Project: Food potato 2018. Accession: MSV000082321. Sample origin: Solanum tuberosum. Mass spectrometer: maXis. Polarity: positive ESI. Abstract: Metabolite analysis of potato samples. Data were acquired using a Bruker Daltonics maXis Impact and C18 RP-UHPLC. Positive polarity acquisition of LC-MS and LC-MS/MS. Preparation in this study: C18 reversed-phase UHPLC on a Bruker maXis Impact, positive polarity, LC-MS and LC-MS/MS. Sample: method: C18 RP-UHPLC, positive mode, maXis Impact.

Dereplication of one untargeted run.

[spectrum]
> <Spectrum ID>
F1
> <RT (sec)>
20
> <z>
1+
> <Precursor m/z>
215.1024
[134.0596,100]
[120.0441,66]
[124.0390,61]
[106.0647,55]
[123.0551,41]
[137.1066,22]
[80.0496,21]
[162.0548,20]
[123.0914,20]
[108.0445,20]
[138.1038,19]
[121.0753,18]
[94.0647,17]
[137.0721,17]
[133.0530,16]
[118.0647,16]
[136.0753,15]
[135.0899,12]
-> Ion C9H15N2O4+, likely [M+H]+ of C9H14N2O4; structure open. (p = 0.96)

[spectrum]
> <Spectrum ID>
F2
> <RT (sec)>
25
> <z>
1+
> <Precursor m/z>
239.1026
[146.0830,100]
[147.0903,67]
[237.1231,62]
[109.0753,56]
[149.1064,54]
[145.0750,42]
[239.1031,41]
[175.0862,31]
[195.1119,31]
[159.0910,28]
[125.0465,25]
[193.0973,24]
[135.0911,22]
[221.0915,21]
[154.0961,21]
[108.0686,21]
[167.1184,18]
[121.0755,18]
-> Ion formula C11H15N2O4+; adduct and structure open. (p = 1.00)

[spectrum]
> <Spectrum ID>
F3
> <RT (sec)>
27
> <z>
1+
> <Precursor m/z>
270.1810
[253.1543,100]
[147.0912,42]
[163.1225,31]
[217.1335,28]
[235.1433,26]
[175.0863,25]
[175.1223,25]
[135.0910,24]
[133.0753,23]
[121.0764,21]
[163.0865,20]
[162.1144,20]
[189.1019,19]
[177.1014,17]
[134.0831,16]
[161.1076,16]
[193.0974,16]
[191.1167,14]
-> Tentative composition C13H24N3O3+. (p = 0.51)

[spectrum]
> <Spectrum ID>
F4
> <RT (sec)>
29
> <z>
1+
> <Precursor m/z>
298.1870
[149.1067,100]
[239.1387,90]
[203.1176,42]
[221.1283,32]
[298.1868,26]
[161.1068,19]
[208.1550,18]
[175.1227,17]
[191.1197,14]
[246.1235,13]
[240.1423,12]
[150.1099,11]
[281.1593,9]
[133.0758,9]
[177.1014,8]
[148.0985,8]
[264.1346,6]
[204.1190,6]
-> Tentative composition C13H24N5O3+. (p = 0.51)

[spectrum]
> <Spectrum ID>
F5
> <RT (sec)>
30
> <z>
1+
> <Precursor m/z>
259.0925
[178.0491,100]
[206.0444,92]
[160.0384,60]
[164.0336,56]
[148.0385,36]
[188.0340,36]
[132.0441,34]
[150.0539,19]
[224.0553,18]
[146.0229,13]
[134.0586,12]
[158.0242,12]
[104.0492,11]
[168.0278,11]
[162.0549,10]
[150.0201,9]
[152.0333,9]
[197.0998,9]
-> Ion formula C10H15N2O6+; adduct and structure open. (p = 0.99)

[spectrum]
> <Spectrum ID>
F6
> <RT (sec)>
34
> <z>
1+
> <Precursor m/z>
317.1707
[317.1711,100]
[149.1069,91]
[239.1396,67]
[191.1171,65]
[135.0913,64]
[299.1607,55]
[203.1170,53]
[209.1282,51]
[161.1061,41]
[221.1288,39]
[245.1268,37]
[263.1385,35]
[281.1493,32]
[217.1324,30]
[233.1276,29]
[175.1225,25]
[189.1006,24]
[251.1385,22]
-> Ion C14H25N2O6+, likely [M+H]+ of C14H24N2O6; structure open. (p = 0.97).
Structure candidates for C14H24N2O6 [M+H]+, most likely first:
CC(c1cnc(C(C)C(O)C(O)CO)cn1)C(O)C(O)CO (0.18)
something else (0.82)

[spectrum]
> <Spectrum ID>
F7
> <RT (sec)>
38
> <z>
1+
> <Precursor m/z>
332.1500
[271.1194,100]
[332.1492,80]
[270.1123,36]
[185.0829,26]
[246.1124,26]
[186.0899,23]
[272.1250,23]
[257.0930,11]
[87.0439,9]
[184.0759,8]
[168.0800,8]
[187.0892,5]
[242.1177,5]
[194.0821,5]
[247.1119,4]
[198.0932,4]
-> Ion formula C18H22NO5+; adduct and structure open. (p = 0.91)

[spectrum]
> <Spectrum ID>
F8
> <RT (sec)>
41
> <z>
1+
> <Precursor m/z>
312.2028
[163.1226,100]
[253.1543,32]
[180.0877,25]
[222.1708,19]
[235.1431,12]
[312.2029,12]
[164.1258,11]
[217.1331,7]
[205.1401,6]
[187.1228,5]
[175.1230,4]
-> Level 4: C14H25N5O3 | [M+H]+.

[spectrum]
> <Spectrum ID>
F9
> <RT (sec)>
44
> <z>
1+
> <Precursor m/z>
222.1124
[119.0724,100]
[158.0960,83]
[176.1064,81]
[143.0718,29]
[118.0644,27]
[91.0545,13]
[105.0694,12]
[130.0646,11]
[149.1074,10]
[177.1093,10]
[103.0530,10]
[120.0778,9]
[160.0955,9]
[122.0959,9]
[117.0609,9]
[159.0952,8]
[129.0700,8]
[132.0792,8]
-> Ion formula C12H16NO3+; adduct and structure open. (p = 1.00)

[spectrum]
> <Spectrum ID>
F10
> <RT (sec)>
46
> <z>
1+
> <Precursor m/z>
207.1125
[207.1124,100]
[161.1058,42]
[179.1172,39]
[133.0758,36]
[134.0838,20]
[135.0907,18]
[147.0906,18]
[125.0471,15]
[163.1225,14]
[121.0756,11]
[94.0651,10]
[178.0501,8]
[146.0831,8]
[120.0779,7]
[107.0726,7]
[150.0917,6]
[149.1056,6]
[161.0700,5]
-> Ion C11H15N2O2+, likely [M+H]+ of C11H14N2O2; structure open. (p = 0.98)

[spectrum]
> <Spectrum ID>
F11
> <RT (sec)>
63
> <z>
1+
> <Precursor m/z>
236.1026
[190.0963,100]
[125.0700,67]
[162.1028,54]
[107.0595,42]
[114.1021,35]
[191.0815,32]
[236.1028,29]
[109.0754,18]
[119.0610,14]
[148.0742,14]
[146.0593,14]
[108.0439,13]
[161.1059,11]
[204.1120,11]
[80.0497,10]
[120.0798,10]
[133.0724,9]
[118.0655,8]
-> Tentative composition C11H14N3O3+. (p = 0.62)

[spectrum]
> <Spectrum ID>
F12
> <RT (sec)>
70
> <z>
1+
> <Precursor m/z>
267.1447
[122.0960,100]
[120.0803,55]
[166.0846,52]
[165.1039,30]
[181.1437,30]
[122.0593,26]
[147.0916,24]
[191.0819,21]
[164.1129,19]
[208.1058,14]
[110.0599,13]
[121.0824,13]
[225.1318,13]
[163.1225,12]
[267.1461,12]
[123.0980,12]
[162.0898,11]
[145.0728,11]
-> Ion C12H19N4O3+, likely [M+H]+ of C12H18N4O3; structure open. (p = 0.76)

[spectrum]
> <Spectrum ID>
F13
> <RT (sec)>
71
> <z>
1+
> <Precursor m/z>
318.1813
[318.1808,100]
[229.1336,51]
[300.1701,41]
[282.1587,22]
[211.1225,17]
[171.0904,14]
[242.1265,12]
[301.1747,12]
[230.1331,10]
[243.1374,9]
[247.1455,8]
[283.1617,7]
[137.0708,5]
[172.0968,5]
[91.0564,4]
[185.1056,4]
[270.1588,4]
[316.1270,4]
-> Ion C17H24N3O3+, likely [M+H]+ of C17H23N3O3; structure open. (p = 0.85)

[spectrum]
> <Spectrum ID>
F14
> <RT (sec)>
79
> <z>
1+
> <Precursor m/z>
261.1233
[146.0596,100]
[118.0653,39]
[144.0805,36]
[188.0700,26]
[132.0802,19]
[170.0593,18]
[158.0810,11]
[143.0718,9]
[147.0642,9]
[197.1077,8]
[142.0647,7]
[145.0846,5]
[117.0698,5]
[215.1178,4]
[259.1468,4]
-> Ion C14H17N2O3+, likely [M+H]+ of C14H16N2O3; structure open. Class: Indoles and derivatives. (p = 0.97).
Structure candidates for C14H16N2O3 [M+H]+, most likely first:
3-(1H-indol-3-yl)-2-(2-oxopropylamino)propanoic acid, CC(=O)CNC(Cc1c[nH]c2ccccc12)C(=O)O (0.44)
CC(C=O)NC(Cc1c[nH]c2ccccc12)C(=O)O (0.04)
something else (0.52)

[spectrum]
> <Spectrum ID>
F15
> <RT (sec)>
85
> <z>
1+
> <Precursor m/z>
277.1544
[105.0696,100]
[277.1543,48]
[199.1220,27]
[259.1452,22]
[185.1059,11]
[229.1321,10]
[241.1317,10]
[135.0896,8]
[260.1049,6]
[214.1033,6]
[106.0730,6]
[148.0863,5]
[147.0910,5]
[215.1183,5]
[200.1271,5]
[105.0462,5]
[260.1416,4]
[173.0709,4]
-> Ion formula C15H21N2O3+; adduct and structure open. (p = 0.96)

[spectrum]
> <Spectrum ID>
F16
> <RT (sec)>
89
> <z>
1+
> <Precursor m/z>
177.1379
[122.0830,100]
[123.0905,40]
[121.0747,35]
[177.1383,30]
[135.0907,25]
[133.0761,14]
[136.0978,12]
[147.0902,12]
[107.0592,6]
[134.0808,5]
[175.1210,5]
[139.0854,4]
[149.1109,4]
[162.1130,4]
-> Ion formula C11H17N2+; adduct and structure open. (p = 1.00)

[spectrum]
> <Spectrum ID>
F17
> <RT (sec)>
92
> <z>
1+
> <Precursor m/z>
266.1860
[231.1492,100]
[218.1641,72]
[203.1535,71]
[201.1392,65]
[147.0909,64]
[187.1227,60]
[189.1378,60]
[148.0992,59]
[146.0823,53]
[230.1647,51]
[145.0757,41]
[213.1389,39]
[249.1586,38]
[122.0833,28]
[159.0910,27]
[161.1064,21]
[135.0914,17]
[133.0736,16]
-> Tentative composition C14H24N3O2+. (p = 0.56)

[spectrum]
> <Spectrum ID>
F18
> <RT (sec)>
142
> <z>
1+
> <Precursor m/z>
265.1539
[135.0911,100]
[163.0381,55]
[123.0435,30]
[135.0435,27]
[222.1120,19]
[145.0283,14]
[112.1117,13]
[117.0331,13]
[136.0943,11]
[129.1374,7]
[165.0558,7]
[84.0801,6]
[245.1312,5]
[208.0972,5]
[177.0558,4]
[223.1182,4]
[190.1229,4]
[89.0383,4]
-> Ion C14H21N2O3+, likely [M+H]+ of C14H20N2O3; structure open. (p = 0.82).
Structure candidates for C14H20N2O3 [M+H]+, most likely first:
N-(5-aminopentyl)-3-(3,4-dihydroxyphenyl)prop-2-enamide, NCCCCCNC(=O)C=Cc1ccc(O)c(O)c1 (in silico) (0.09)
COc1ccc(C=CC(=O)NCCCCN)cc1O (0.03)
something else (0.88)

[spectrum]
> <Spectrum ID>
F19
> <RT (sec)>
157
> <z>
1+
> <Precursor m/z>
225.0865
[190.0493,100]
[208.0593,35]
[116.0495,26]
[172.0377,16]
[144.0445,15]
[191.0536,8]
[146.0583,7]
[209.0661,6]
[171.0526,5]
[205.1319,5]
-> Ion formula C10H13N2O4+; adduct and structure open. (p = 1.00)

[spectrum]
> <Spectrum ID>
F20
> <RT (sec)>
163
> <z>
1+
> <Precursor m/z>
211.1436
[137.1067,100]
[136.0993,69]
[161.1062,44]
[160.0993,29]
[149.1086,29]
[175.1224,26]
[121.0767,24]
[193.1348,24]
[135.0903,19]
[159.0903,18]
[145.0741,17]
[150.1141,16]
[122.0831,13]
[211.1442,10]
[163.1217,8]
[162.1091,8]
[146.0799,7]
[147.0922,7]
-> Ion formula C11H19N2O2+; adduct and structure open. (p = 1.00)
